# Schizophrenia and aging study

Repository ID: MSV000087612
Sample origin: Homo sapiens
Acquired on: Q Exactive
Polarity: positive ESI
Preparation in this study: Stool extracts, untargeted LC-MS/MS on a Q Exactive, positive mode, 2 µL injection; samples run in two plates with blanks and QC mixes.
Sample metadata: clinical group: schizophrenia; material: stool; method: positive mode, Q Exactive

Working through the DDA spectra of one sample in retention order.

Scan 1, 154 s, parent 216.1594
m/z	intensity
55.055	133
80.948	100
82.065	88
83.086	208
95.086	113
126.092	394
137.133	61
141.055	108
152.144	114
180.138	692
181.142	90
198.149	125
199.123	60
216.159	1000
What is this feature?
Ion formula C11H22NO3+; adduct and structure open. Confidence 1.00.
Fragment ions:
  55.055: C4H7+ (C7H15NO3 lost)
  82.065: C5H8N+ (C6H14O3 lost)
  83.086: C6H11+ (C5H11NO3 lost)
  95.086: C7H11+ (C4H11NO3 lost)
  126.092: C7H12NO+ (C4H10O2 lost)
  137.133: C10H17+ (CH5NO3 lost)
  152.144: C10H18N+ (CH2O2 + H2O lost)
  180.138: C11H18NO+ (2 H2O lost)
  198.149: C11H20NO2+ (H2O lost)
  216.159: C11H22NO3+ (precursor)

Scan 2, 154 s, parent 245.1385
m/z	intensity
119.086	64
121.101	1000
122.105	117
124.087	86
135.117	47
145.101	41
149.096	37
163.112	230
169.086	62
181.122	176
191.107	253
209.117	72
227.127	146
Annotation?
C12H21O5+; most likely C12H20O5 as [M+H]+. No structure assigned. Confidence 0.94.
Fragment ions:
  119.086: C9H11+ (C3H10O5 lost)
  121.101: C9H13+ (C3H8O5 lost)
  135.117: C10H15+ (C2H6O5 lost)
  145.101: C11H13+ (CH8O5 lost)
  163.112: C11H15O+ (CH6O4 lost)
  169.086: C9H13O3+ (C3H8O2 lost)
  181.122: C11H17O2+ (CH2O2 + H2O lost)
  191.107: C12H15O2+ (3 H2O lost)
  209.117: C12H17O3+ (2 H2O lost)
  227.127: C12H19O4+ (H2O lost)

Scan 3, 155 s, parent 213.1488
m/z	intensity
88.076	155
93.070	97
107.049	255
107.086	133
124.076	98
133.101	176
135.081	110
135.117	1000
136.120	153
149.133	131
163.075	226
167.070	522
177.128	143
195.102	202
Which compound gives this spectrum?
C12H21O3+; most likely C12H20O3 as [M+H]+. No structure assigned. Confidence 0.94.
Fragment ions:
  93.070: C7H9+ (C5H12O3 lost)
  107.049: C7H7O+ (C5H14O2 lost)
  107.086: C8H11+ (C4H10O3 lost)
  133.101: C10H13+ (C2H8O3 lost)
  135.081: C9H11O+ (C3H10O2 lost)
  135.117: C10H15+ (C2H6O3 lost)
  149.133: C11H17+ (CH2O2 + H2O lost)
  177.128: C12H17O+ (2 H2O lost)

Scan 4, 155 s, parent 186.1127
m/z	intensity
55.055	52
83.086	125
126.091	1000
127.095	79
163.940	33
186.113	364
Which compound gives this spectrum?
C9H16NO3+; most likely C9H15NO3 as [M+H]+. No structure assigned. Confidence 0.92.
Fragment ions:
  55.055: C4H7+ (C5H9NO3 lost)
  83.086: C6H11+ (C3H5NO3 lost)
  126.091: C7H12NO+ (C2H4O2 lost)
  186.113: C9H16NO3+ (precursor)

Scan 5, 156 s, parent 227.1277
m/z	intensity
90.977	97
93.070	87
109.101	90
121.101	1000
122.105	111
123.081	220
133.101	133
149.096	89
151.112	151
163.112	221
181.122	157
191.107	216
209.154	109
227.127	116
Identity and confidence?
Ion formula C12H19O4+; adduct and structure open. Confidence 1.00.
Fragment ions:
  93.070: C7H9+ (C5H10O4 lost)
  109.101: C8H13+ (C4H6O4 lost)
  121.101: C9H13+ (C3H6O4 lost)
  123.081: C8H11O+ (C4H8O3 lost)
  133.101: C10H13+ (C2H6O4 lost)
  149.096: C10H13O+ (C2H6O3 lost)
  151.112: C10H15O+ (C2H4O3 lost)
  163.112: C11H15O+ (CH2O2 + H2O lost)
  181.122: C11H17O2+ (CH2O2 lost)
  191.107: C12H15O2+ (2 H2O lost)
  227.127: C12H19O4+ (precursor)

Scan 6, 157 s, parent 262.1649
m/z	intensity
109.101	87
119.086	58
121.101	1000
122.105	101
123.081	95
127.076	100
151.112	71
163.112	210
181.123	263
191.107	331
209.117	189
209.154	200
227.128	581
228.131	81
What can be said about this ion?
C12H24NO5+; most likely C12H20O5 as [M+NH4]+. No structure assigned. Confidence 0.98.
Fragment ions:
  109.101: C8H13+ (C4H11NO5 lost)
  119.086: C9H11+ (C3H13NO5 lost)
  121.101: C9H13+ (C3H11NO5 lost)
  123.081: C8H11O+ (C4H13NO4 lost)
  127.076: C7H11O2+ (C5H13NO3 lost)
  151.112: C10H15O+ (C2H9NO4 lost)
  163.112: C11H15O+ (CH9NO4 lost)
  181.123: C11H17O2+ (CH7NO3 lost)
  191.107: C12H15O2+ (H9NO3 lost)
  209.117: C12H17O3+ (2 H2O + NH3 lost)
  227.128: C12H19O4+ (H2O + NH3 lost)

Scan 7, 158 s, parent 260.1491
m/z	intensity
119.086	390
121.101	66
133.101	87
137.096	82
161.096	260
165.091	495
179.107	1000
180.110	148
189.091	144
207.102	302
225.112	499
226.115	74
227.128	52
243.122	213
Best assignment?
Ion formula C12H22NO5+; adduct and structure open. Confidence 1.00.
Fragment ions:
  119.086: C9H11+ (C3H11NO5 lost)
  121.101: C9H13+ (C3H9NO5 lost)
  133.101: C10H13+ (C2H9NO5 lost)
  137.096: C9H13O+ (C3H9NO4 lost)
  161.096: C11H13O+ (CH9NO4 lost)
  165.091: C10H13O2+ (C2H9NO3 lost)
  179.107: C11H15O2+ (CH7NO3 lost)
  189.091: C12H13O2+ (H9NO3 lost)
  207.102: C12H15O3+ (2 H2O + NH3 lost)
  225.112: C12H17O4+ (H2O + NH3 lost)
  243.122: C12H19O5+ (NH3 lost)

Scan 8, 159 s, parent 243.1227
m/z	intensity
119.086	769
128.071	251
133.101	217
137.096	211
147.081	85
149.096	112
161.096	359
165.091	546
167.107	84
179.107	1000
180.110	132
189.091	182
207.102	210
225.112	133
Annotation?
Ion formula C12H19O5+; adduct and structure open. Confidence 1.00.
Fragment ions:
  119.086: C9H11+ (C3H8O5 lost)
  133.101: C10H13+ (C2H6O5 lost)
  137.096: C9H13O+ (C3H6O4 lost)
  147.081: C10H11O+ (C2H8O4 lost)
  149.096: C10H13O+ (C2H6O4 lost)
  161.096: C11H13O+ (CH6O4 lost)
  165.091: C10H13O2+ (C2H6O3 lost)
  167.107: C10H15O2+ (C2H4O3 lost)
  179.107: C11H15O2+ (CH2O2 + H2O lost)
  189.091: C12H13O2+ (3 H2O lost)
  207.102: C12H15O3+ (2 H2O lost)
  225.112: C12H17O4+ (H2O lost)

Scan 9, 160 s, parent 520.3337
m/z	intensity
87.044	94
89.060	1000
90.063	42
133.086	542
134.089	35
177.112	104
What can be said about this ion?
Neutral formula C22H46O12 ([M+NH4]+); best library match undecaethylene glycol, SMILES OCCOCCOCCOCCOCCOCCOCCOCCOCCOCCOCCO. Belongs to Organic oxygen compounds / Organooxygen compounds.
Fragment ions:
  87.044: C4H7O2+
  89.060: C4H9O2+ (piece *CCOCCO)
  133.086: C6H13O3+ (piece *CCOCCOCCO)
  177.112: C8H17O4+ (piece *CCOCCOCCOCCO)

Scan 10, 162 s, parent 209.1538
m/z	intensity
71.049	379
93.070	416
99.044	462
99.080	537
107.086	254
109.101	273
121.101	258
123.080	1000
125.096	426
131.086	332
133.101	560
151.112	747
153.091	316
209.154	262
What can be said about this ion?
Ion formula C13H21O2+; adduct and structure open. Confidence 1.00.
Fragment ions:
  71.049: C4H7O+ (C9H14O lost)
  93.070: C7H9+ (C6H12O2 lost)
  99.044: C5H7O2+ (C8H14 lost)
  99.080: C6H11O+ (C7H10O lost)
  107.086: C8H11+ (C5H10O2 lost)
  109.101: C8H13+ (C5H8O2 lost)
  121.101: C9H13+ (C4H8O2 lost)
  123.080: C8H11O+ (C5H10O lost)
  125.096: C8H13O+ (C5H8O lost)
  131.086: C10H11+ (C3H10O2 lost)
  133.101: C10H13+ (C3H8O2 lost)
  151.112: C10H15O+ (C3H6O lost)
  153.091: C9H13O2+ (C4H8 lost)
  209.154: C13H21O2+ (precursor)

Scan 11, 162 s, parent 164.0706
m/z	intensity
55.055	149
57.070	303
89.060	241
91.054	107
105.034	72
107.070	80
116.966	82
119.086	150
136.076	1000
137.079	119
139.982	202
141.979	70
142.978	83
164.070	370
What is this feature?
Ion formula C9H10NO2+; adduct and structure open. Confidence 1.00.
Fragment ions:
  55.055: C4H7+ (C5H3NO2 lost)
  91.054: C7H7+ (C2H3NO2 lost)
  105.034: C7H5O+ (C2H5NO lost)
  136.076: C8H10NO+ (CO lost)
  164.070: C9H10NO2+ (precursor)
Structure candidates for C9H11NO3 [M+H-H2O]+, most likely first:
  Tyrosine, NC(Cc1ccc(O)cc1)C(=O)O 0.15
  other 0.85

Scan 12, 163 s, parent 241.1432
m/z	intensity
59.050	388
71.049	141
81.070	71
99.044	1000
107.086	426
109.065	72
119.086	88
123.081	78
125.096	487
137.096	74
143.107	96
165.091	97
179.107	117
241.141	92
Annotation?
C13H21O4+; most likely C13H20O4 as [M+H]+. No structure assigned. Confidence 0.85.
Fragment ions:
  59.050: C3H7O+ (C10H14O3 lost)
  71.049: C4H7O+ (C9H14O3 lost)
  81.070: C6H9+ (C7H12O4 lost)
  99.044: C5H7O2+ (C8H14O2 lost)
  107.086: C8H11+ (C5H10O4 lost)
  109.065: C7H9O+ (C6H12O3 lost)
  119.086: C9H11+ (C4H10O4 lost)
  123.081: C8H11O+ (C5H10O3 lost)
  125.096: C8H13O+ (C5H8O3 lost)
  137.096: C9H13O+ (C4H8O3 lost)
  143.107: C8H15O2+ (C5H6O2 lost)
  165.091: C10H13O2+ (C3H8O2 lost)
  179.107: C11H15O2+ (C2H6O2 lost)
  241.141: C13H21O4+ (precursor)
Structure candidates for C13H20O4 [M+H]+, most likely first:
  6,6-dimethylundecane-2,5,7,10-tetrone, CC(=O)CCC(=O)C(C)(C)C(=O)CCC(C)=O (in silico) 0.13
  tridecane-2,5,9,12-tetrone, CC(=O)CCC(=O)CCCC(=O)CCC(C)=O 0.08
  CC12CCC3(OO1)C(C)(C)CCC(=O)C3(C)O2 0.03
  other 0.76

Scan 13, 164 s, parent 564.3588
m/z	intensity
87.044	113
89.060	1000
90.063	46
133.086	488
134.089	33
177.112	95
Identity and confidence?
Level 3: C24H50O13 | [M+NH4]+ | dodecaethylene glycol or isomer | OCCOCCOCCOCCOCCOCCOCCOCCOCCOCCOCCOCCO. Compound class: Organooxygen compounds.
Fragment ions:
  87.044: C4H7O2+
  89.060: C4H9O2+
  133.086: C6H13O3+
  177.112: C8H17O4+

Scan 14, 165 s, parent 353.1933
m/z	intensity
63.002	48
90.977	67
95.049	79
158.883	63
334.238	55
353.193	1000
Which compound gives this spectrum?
Not annotated.

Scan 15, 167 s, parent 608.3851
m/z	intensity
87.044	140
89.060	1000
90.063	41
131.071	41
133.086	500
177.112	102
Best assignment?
Level 3: C26H54O14 | [M+NH4]+ | HO-PEG13-OH or isomer | OCCOCCOCCOCCOCCOCCOCCOCCOCCOCCOCCOCCOCCO.
Fragment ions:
  87.044: C4H7O2+
  89.060: C4H9O2+
  133.086: C6H13O3+
  177.112: C8H17O4+

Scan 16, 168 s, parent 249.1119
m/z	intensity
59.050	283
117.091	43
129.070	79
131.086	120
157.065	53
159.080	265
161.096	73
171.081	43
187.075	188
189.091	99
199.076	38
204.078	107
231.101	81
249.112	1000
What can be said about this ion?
Ion formula C14H17O4+; adduct and structure open. Confidence 1.00.
Fragment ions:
  59.050: C3H7O+ (C11H10O3 lost)
  117.091: C6H13O2+ (C8H4O2 lost)
  129.070: C10H9+ (C4H8O4 lost)
  131.086: C10H11+ (C4H6O4 lost)
  157.065: C11H9O+ (C3H8O3 lost)
  159.080: C11H11O+ (C3H6O3 lost)
  161.096: C11H13O+ (C3H4O3 lost)
  171.081: C12H11O+ (C2H6O3 lost)
  187.075: C12H11O2+ (C2H6O2 lost)
  189.091: C12H13O2+ (C2H4O2 lost)
  199.076: C13H11O2+ (CH6O2 lost)
  204.078: C12H12O3+•
  231.101: C14H15O3+ (H2O lost)
  249.112: C14H17O4+ (precursor)

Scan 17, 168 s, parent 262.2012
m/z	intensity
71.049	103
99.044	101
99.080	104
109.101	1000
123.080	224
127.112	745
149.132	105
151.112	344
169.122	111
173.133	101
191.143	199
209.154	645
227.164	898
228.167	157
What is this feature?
C13H28NO4+; most likely C13H24O4 as [M+NH4]+. No structure assigned. Confidence 0.99.
Fragment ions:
  71.049: C4H7O+ (C9H21NO3 lost)
  99.044: C5H7O2+ (C8H21NO2 lost)
  99.080: C6H11O+ (C7H17NO3 lost)
  109.101: C8H13+ (C5H15NO4 lost)
  123.080: C8H11O+ (C5H17NO3 lost)
  127.112: C8H15O+ (C5H13NO3 lost)
  149.132: C11H17+ (C2H11NO4 lost)
  151.112: C10H15O+ (C3H13NO3 lost)
  169.122: C10H17O2+ (C3H11NO2 lost)
  173.133: C13H17+ (H11NO4 lost)
  191.143: C13H19O+ (H9NO3 lost)
  209.154: C13H21O2+ (2 H2O + NH3 lost)
  227.164: C13H23O3+ (H2O + NH3 lost)
Structure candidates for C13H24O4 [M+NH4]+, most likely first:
  CC(=O)CCC(O)C1(C)CCC(C(C)(C)O)O1 0.11
  other 0.89

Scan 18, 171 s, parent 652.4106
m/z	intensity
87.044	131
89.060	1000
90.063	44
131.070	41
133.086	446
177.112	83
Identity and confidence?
Tentative: HO-PEG14-OH (C28H58O15, [M+NH4]+), OCCOCCOCCOCCOCCOCCOCCOCCOCCOCCOCCOCCOCCOCCO, or a close isomer.
Fragment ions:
  87.044: C4H7O2+
  89.060: C4H9O2+
  131.070: C6H11O3+
  133.086: C6H13O3+
  177.112: C8H17O4+

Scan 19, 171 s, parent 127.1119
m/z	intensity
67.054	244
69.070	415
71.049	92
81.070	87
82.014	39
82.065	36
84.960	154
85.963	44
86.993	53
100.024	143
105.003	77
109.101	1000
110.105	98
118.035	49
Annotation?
Ion formula C8H15O+; adduct and structure open. Confidence 1.00.
Fragment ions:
  67.054: C5H7+ (C3H8O lost)
  69.070: C5H9+ (C3H6O lost)
  71.049: C4H7O+ (C4H8 lost)
  81.070: C6H9+ (C2H6O lost)
  109.101: C8H13+ (H2O lost)
Structure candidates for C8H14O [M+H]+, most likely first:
  sulcatone, CC(=O)CCC=C(C)C 0.17
  5-Octen-2-one, CCC=CCCC(C)=O 0.05
  5-Methyl-5-hepten-2-one, CC=C(C)CCC(C)=O 0.05
  other 0.73

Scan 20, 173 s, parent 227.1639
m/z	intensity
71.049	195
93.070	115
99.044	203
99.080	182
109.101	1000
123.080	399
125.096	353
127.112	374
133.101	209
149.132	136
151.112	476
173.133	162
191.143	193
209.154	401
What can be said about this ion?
Ion formula C13H23O3+; adduct and structure open. Confidence 1.00.
Fragment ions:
  71.049: C4H7O+ (C9H16O2 lost)
  93.070: C7H9+ (C6H14O3 lost)
  99.044: C5H7O2+ (C8H16O lost)
  99.080: C6H11O+ (C7H12O2 lost)
  109.101: C8H13+ (C5H10O3 lost)
  123.080: C8H11O+ (C5H12O2 lost)
  125.096: C8H13O+ (C5H10O2 lost)
  127.112: C8H15O+ (C5H8O2 lost)
  133.101: C10H13+ (C3H10O3 lost)
  149.132: C11H17+ (C2H6O3 lost)
  151.112: C10H15O+ (C3H8O2 lost)
  173.133: C13H17+ (3 H2O lost)
  191.143: C13H19O+ (2 H2O lost)
  209.154: C13H21O2+ (H2O lost)

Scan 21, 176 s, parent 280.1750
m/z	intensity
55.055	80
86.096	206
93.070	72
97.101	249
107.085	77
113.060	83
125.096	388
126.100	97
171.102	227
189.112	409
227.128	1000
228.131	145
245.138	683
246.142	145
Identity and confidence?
Ion formula C12H26NO6+; adduct and structure open. Confidence 1.00.
Fragment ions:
  55.055: C4H7+
  93.070: C7H9+ (C5H17NO6 lost)
  97.101: C7H13+ (C5H13NO6 lost)
  107.085: C8H11+ (C4H15NO6 lost)
  113.060: C6H9O2+ (C6H17NO4 lost)
  125.096: C8H13O+ (C4H13NO5 lost)
  171.102: C9H15O3+ (C3H11NO3 lost)
  189.112: C9H17O4+ (C3H9NO2 lost)
  227.128: C12H19O4+ (2 H2O + NH3 lost)
  245.138: C12H21O5+ (H2O + NH3 lost)

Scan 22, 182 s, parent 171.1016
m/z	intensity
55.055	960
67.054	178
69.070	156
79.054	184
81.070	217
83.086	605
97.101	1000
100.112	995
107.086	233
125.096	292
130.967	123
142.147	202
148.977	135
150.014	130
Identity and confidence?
C9H15O3+; most likely C9H14O3 as [M+H]+. No structure assigned. Confidence 0.76.
Fragment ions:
  55.055: C4H7+ (C5H8O3 lost)
  67.054: C5H7+ (C4H8O3 lost)
  69.070: C5H9+ (C4H6O3 lost)
  79.054: C6H7+ (C3H8O3 lost)
  81.070: C6H9+ (C3H6O3 lost)
  83.086: C6H11+ (C3H4O3 lost)
  97.101: C7H13+ (C2H2O3 lost)
  107.086: C8H11+ (CH2O2 + H2O lost)
  125.096: C8H13O+ (CH2O2 lost)

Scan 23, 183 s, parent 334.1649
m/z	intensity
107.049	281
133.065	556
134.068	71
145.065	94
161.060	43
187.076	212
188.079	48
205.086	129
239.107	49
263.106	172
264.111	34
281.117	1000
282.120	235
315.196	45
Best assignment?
C18H24NO5+; most likely C18H20O5 as [M+NH4]+. No structure assigned. Confidence 0.96.
Fragment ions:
  107.049: C7H7O+
  133.065: C9H9O+
  145.065: C10H9O+ (C8H15NO4 lost)
  161.060: C10H9O2+ (C8H15NO3 lost)
  187.076: C12H11O2+ (C6H13NO3 lost)
  205.086: C12H13O3+ (C6H11NO2 lost)
  239.107: C16H15O2+ (C2H9NO3 lost)
  263.106: C18H15O2+ (H9NO3 lost)
  281.117: C18H17O3+ (2 H2O + NH3 lost)

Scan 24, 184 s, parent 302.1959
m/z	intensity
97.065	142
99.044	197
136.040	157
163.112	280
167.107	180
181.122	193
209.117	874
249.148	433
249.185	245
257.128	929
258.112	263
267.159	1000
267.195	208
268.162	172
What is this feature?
C15H28NO5+; most likely C15H24O5 as [M+NH4]+. No structure assigned. Confidence 0.96.
Fragment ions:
  97.065: C6H9O+
  99.044: C5H7O2+
  163.112: C11H15O+ (C4H13NO4 lost)
  167.107: C10H15O2+ (C5H13NO3 lost)
  181.122: C11H17O2+ (C4H11NO3 lost)
  209.117: C12H17O3+ (C3H11NO2 lost)
  249.148: C15H21O3+ (2 H2O + NH3 lost)
  267.159: C15H23O4+ (H2O + NH3 lost)

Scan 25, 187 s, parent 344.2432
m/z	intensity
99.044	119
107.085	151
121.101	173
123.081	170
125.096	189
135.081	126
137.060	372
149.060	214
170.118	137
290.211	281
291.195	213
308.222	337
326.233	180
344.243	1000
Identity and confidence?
Ion formula C18H34NO5+; adduct and structure open. Confidence 0.98.
Fragment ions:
  99.044: C5H7O2+
  107.085: C8H11+
  121.101: C9H13+
  123.081: C8H11O+
  125.096: C8H13O+
  135.081: C9H11O+
  137.060: C8H9O2+
  149.060: C9H9O2+ (C9H25NO3 lost)
  170.118: C9H16NO2+ (C9H18O3 lost)
  290.211: C18H28NO2+ (3 H2O lost)
  291.195: C18H27O3+ (2 H2O + NH3 lost)
  308.222: C18H30NO3+ (2 H2O lost)
  326.233: C18H32NO4+ (H2O lost)
  344.243: C18H34NO5+ (precursor)

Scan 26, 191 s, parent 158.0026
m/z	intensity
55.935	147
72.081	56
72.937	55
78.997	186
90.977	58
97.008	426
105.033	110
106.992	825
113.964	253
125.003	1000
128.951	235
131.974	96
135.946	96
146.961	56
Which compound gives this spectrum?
No confident match or formula.

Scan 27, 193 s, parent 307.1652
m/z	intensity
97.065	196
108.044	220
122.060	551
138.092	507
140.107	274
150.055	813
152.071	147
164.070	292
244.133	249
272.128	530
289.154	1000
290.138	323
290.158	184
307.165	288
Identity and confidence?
Ion formula C16H23N2O4+; adduct and structure open. Confidence 0.98.
Fragment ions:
  97.065: C6H9O+
  108.044: C6H6NO+ (C10H17NO3 lost)
  122.060: C7H8NO+ (C9H15NO3 lost)
  138.092: C8H12NO+ (C8H11NO3 lost)
  140.107: C8H14NO+ (C8H9NO3 lost)
  150.055: C8H8NO2+ (C8H15NO2 lost)
  152.071: C8H10NO2+ (C8H13NO2 lost)
  164.070: C9H10NO2+ (C7H13NO2 lost)
  244.133: C15H18NO2+ (CH5NO2 lost)
  272.128: C16H18NO3+ (H2O + NH3 lost)
  289.154: C16H21N2O3+ (H2O lost)
  290.138: C16H20NO4+ (NH3 lost)
  307.165: C16H23N2O4+ (precursor)

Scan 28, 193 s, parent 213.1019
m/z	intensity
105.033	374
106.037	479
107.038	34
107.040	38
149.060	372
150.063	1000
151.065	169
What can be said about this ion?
No annotation.

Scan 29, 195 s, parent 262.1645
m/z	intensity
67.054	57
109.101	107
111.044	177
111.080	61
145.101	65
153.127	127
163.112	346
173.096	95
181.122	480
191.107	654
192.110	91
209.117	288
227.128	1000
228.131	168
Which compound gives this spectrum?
C12H24NO5+; most likely C12H20O5 as [M+NH4]+. No structure assigned. Confidence 0.99.
Fragment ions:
  67.054: C5H7+ (C7H17NO5 lost)
  109.101: C8H13+ (C4H11NO5 lost)
  111.044: C6H7O2+ (C6H17NO3 lost)
  111.080: C7H11O+ (C5H13NO4 lost)
  145.101: C11H13+ (CH11NO5 lost)
  153.127: C10H17O+ (C2H7NO4 lost)
  163.112: C11H15O+ (CH9NO4 lost)
  173.096: C12H13O+ (H11NO4 lost)
  181.122: C11H17O2+ (CH7NO3 lost)
  191.107: C12H15O2+ (H9NO3 lost)
  209.117: C12H17O3+ (2 H2O + NH3 lost)
  227.128: C12H19O4+ (H2O + NH3 lost)
Structure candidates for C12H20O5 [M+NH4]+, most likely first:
  4-Oxododecanedioic acid, O=C(O)CCCCCCCC(=O)CCC(=O)O 0.30
  6-Oxododecanedioic acid, O=C(O)CCCCCC(=O)CCCCC(=O)O 0.04
  other 0.66

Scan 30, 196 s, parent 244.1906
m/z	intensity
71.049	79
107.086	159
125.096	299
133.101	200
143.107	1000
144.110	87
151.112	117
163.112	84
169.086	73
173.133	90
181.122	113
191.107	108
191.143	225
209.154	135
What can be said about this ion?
C13H26NO3+; most likely C13H22O3 as [M+NH4]+. No structure assigned. Confidence 0.95.
Fragment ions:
  71.049: C4H7O+ (C9H19NO2 lost)
  107.086: C8H11+ (C5H15NO3 lost)
  125.096: C8H13O+ (C5H13NO2 lost)
  133.101: C10H13+ (C3H13NO3 lost)
  143.107: C8H15O2+ (C5H11NO lost)
  151.112: C10H15O+ (C3H11NO2 lost)
  163.112: C11H15O+ (C2H11NO2 lost)
  173.133: C13H17+ (H9NO3 lost)
  181.122: C11H17O2+ (C2H9NO lost)
  191.143: C13H19O+ (2 H2O + NH3 lost)
  209.154: C13H21O2+ (H2O + NH3 lost)
